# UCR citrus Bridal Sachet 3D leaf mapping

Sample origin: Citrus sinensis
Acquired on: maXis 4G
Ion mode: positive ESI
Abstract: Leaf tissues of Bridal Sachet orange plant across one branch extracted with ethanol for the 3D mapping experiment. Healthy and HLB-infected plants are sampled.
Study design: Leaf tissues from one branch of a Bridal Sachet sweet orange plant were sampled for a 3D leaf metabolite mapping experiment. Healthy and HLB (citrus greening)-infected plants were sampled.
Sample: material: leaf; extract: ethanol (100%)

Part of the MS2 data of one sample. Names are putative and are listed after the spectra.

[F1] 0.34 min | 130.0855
130.0850 100 C6H12NO2+ (precursor)
89.9390 7
85.0287 7 C4H5O2+ (loss of C2H7N)
84.0795 23 C5H10N+ (loss of CH2O2)
84.0411 5
[F2] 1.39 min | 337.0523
337.0514 100 C13H14NaO9+ (precursor)
319.0357 1
297.0564 3
286.0539 3
274.8822 3
268.9886 3 C8H6NaO9+ (loss of C5H8)
215.0100 2
208.9354 3
178.0561 2
177.9748 2
147.0449 1 C9H7O2+
105.0333 9 C7H5O+
102.0541 2
[F3] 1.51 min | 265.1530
265.1537 100 C14H21N2O3+ (precursor)
248.1270 9 C14H18NO3+ (loss of NH3)
178.0581 6
177.0533 100 C10H9O3+ feruloyl acylium
145.0267 15 C9H5O2+
117.0334 3 C8H5O+
115.0847 4 C5H11N2O+ (*C(=O)NCCCCN)
89.1080 7 C4H13N2+ (*NCCCCN)
[F4] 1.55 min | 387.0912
382.0277 6
363.1791 4
285.0517 3
266.0251 6
244.9758 5
227.0528 9 C10H11O6+
178.0548 15
177.0524 100 C10H9O3+
160.9750 5
149.0592 6 C9H9O2+
145.0272 45 C9H5O2+
136.0505 4
127.0331 8
117.0353 7
[F5] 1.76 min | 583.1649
451.1126 36
433.1093 100 C21H21O10+
415.1019 38 C21H19O9+
397.0904 18
367.0837 20 C13H19O12+
355.0798 26 C19H15O7+
332.1210 14
331.0791 45 C17H15O7+
313.0689 43 C17H13O6+
297.0649 32
279.0466 18 C13H11O7+
219.0221 27
205.0460 20
195.0252 31
193.0489 15 C10H9O4+
153.0149 18
122.0295 17
121.0274 75 C7H5O2+
[F6] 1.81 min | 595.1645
595.1647 100 C27H31O15+ (precursor)
577.1529 74 C27H29O14+ (loss of H2O)
559.1393 28 C27H27O13+ (loss of 2 H2O)
541.1296 14 C27H25O12+ (loss of 3 H2O)
529.1326 17 C26H25O12+ (loss of CH6O3)
475.1180 12 C23H23O11+
457.1141 52
439.0953 15
427.0998 15 C22H19O9+
421.0822 13
409.0926 17 C15H21O13+
379.0840 30 C14H19O12+
356.0904 14
349.0663 22
337.0785 37
325.0680 60 C18H13O6+
296.0695 13
295.0579 28 C17H11O5+
[F7] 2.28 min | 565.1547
565.1521 100 C26H29O14+ (precursor)
470.3186 7
433.1160 44
415.0974 20 C21H19O9+
351.0851 7 C20H15O6+
337.0695 21 C19H13O6+
325.0655 7
323.0864 10
314.0719 29
313.0710 53 C17H13O6+
295.0577 13 C17H11O5+
285.0610 8
284.0647 12
284.0252 8
283.0560 33
262.9695 6
255.0641 9 C15H11O4+
249.0563 7
[F8] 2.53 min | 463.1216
463.1211 100 C22H23O11+ (precursor)
446.1138 7
445.1137 64 C22H21O10+ (loss of H2O)
428.1063 8
427.1109 17
410.1054 8
409.0741 8 C18H17O11+ (loss of C4H6)
398.0860 9
397.0923 12 C21H17O8+ (loss of CH6O3)
368.0841 10
367.0818 9 C20H15O7+ (loss of C2H8O4)
353.1016 9 C20H17O6+
344.0791 13
343.0814 86 C18H15O7+
339.0874 9 C19H15O6+
314.0698 10
313.0680 42 C17H13O6+
299.0474 9
[F9] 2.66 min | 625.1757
622.0253 6
502.1663 3
480.1111 4
479.1143 16 C22H23O12+
433.1107 3
398.0127 4
377.0587 2
355.0379 3
318.0667 11
317.0657 100 C16H13O7+
302.0337 10
274.0446 3
271.0668 2
187.0412 3
153.0070 2
147.0667 4
133.0259 2
129.0516 9
[F10] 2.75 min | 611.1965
609.1809 4
466.1416 6
465.1383 23 C22H25O11+
463.1219 6
450.1467 3
449.1420 18 C22H25O10+
431.1326 10 C22H23O9+
413.1251 5
345.0952 7 C18H17O7+
304.0867 17
303.0849 100 C16H15O6+
301.0692 9
195.0275 4 C9H7O5+
177.0527 11 C10H9O3+
153.0159 12
147.0634 10 C6H11O4+
129.0538 12 C6H9O3+
85.0282 8 C4H5O2+
[F11] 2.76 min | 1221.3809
612.1971 10
611.1969 28
466.1429 3
465.1372 14 C22H25O11+
450.1426 7
449.1421 16 C22H25O10+
431.1301 11
413.1223 7 C22H21O8+
345.0938 8 C18H17O7+
304.0858 16
303.0840 100 C16H15O6+
219.0263 4 C11H7O5+
195.0240 5
177.0524 8 C10H9O3+
153.0166 4
147.0608 4
129.0550 4 C6H9O3+
85.0281 5 C4H5O2+
[F12] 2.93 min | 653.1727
653.1779 3
625.6475 3
583.7588 4
570.9449 3
475.4543 3
453.0318 4
349.1267 4
349.0854 5 C24H13O3+
348.0780 23
347.0768 100 C17H15O8+
333.0473 6
332.0583 17
301.0316 6 C15H9O7+
271.0804 3
261.0433 8 C6H13O11+
243.0247 3
145.0418 8
145.0168 5
[F13] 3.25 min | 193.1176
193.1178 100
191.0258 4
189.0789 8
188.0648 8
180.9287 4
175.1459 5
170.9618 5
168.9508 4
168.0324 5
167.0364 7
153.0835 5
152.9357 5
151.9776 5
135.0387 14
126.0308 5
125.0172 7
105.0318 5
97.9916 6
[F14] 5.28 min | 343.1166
343.1162 100 C19H19O6+ (precursor)
328.0923 5
327.0847 6 C18H15O6+ (loss of CH4)
314.0724 2
313.0714 18 C17H13O6+ (loss of C2H6)
311.0558 1
310.0840 5
309.0713 1
300.0949 2
299.0898 7 C17H15O5+ (loss of C2H4O)
298.0789 1
297.0726 4 C17H13O5+ (loss of C2H6O)
286.0744 2
285.0753 7 C16H13O5+ (loss of C3H6O)
284.0673 2
282.0859 5
281.0802 2 C17H13O4+ (loss of C2H6O2)
153.0156 1
[F15] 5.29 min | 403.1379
403.1383 100 C21H23O8+ (precursor)
388.1092 17
374.0992 12
373.0898 60 C19H17O8+ (loss of C2H6)
365.0973 7
359.0743 4 C18H15O8+ (loss of C3H8)
358.0718 7
357.0937 4 C19H17O7+ (loss of C2H6O)
355.0834 3
339.0275 3
331.0578 3
330.0833 3
325.0651 3
324.1157 3
315.0491 8 C16H11O7+ (loss of C5H12O)
301.0787 4
241.0661 3
183.0280 6 C8H7O5+
[F16] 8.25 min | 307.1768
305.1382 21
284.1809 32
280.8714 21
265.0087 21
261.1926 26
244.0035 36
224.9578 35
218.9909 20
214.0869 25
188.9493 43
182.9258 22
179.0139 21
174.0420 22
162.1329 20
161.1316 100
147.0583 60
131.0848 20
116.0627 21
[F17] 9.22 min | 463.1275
372.1006 13 C21H17F3NS+ (loss of C2H5NO3)
371.1033 21
355.0724 25
301.0640 14
300.0579 28
299.0577 100
297.0787 31
285.0078 31
284.0237 13
283.0254 18
282.0553 24
281.0461 16 C11H12F3O3S+
227.0409 17
226.0346 29
225.0414 68
223.0627 68
167.0556 22
149.0464 14

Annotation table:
F1 (130.0855): Likely formula C6H11NO2 ([M+H]+, ion C6H12NO2+).
Structure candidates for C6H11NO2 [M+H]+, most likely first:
0.32 cycloleucine, NC1(C(=O)O)CCCC1
0.68 something else
F2 (337.0523): Likely formula C13H14O9 ([M+Na]+, ion C13H14NaO9+). This ion alone may not settle the call.
F3 (265.1530): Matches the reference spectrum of Feruloylputrescine. Formula C14H20N2O3, ion [M+H]+, structure COc1cc(C=CC(=O)NCCCCN)ccc1O.
F4 (387.0912): Likely formula C16H18O11 ([M+H]+, ion C16H19O11+).
Structure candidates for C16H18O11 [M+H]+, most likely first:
0.30 O-Feruloylgalactaric acid, COc1cc(C=CC(=O)OC(C(=O)O)C(O)C(O)C(O)C(=O)O)ccc1O
0.70 something else
F5 (583.1649): Ion formula C26H31O15+; adduct and structure open.
F6 (595.1645): Formula C27H30O15, ion [M+H]+. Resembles Vicenin 2 (O=c1cc(-c2ccc(O)cc2)oc2c(C3OC(CO)C(O)C(O)C3O)c(O)c(C3OC(CO)C(O)C(O)C3O)c(O)c12) but not peak for peak; possibly an isomer.
F7 (565.1547): Likely formula C26H28O14 ([M+H]+, ion C26H29O14+).
Structure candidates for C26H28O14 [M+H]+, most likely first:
0.08 O=c1c(-c2ccc(O)cc2)coc2c(C3OC(COC4OCC(O)C(O)C4O)C(O)C(O)C3O)c(O)cc(O)c12 (in silico)
0.04 O=c1cc(-c2ccc(O)cc2)oc2c(C3OC(CO)C(O)C(O)C3OC3OC(CO)C(O)C3O)c(O)cc(O)c12
0.88 something else
F8 (463.1216): Ion formula C22H23O11+; adduct and structure open.
F9 (625.1757): Ion formula C28H33O16+; adduct and structure open.
F10 (611.1965): [M+H]+ of Hesperidin (C28H34O15); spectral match. COc1ccc(C2CC(=O)c3c(O)cc(OC4OC(COC5OC(C)C(O)C(O)C5O)C(O)C(O)C4O)cc3O2)cc1O Alternative with the same formula: Neohesperidin (COc1ccc(C2CC(=O)c3c(O)cc(OC4OC(CO)C(O)C(O)C4OC4OC(C)C(O)C(O)C4O)cc3O2)cc1O).
F11 (1221.3809): Ion formula C56H69O30+; adduct and structure open.
Structure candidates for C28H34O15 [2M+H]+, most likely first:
0.30 Hesperidin, COc1ccc(C2CC(=O)c3c(O)cc(OC4OC(COC5OC(C)C(O)C(O)C5O)C(O)C(O)C4O)cc3O2)cc1O
0.15 Neohesperidin, COc1ccc(C2CC(=O)c3c(O)cc(OC4OC(CO)C(O)C(O)C4OC4OC(C)C(O)C(O)C4O)cc3O2)cc1O
0.04 Clematin, COc1cc(C2CC(=O)c3c(O)cc(OC4OC(COC5OC(C)C(O)C(O)C5O)C(O)C(O)C4O)cc3O2)ccc1O
0.51 something else
F12 (653.1727): Likely formula C29H32O17 ([M+H]+, ion C29H33O17+).
Structure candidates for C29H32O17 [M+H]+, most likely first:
0.29 COc1cc(-c2oc3c(OC)c(O)cc(O)c3c(=O)c2OC2OC(COC(=O)CC(C)(O)CC(=O)O)C(O)C(O)C2O)ccc1O
0.07 COc1cc(-c2oc3cc(O)c(OC)c(O)c3c(=O)c2OC2OC(COC(=O)CC(C)(O)CC(=O)O)C(O)C(O)C2O)ccc1O (in silico)
0.64 something else
F13 (193.1176): Unknown.
F14 (343.1166): Tentative: Scutellarein tetramethyl ether (C19H18O6, [M+H]+), COc1ccc(-c2cc(=O)c3c(OC)c(OC)c(OC)cc3o2)cc1, or a close isomer.
F15 (403.1379): Likely formula C21H22O8 ([M+H]+, ion C21H23O8+).
Structure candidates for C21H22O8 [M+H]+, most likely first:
0.11 Nobiletin, COc1ccc(-c2cc(=O)c3c(OC)c(OC)c(OC)c(OC)c3o2)cc1OC
0.08 COc1ccc(OC)c(-c2cc(=O)c3c(OC)c(OC)c(OC)c(OC)c3o2)c1
0.81 something else
F16 (307.1768): Not annotated.
F17 (463.1275): Ion formula C23H22F3N2O3S+; adduct and structure open.
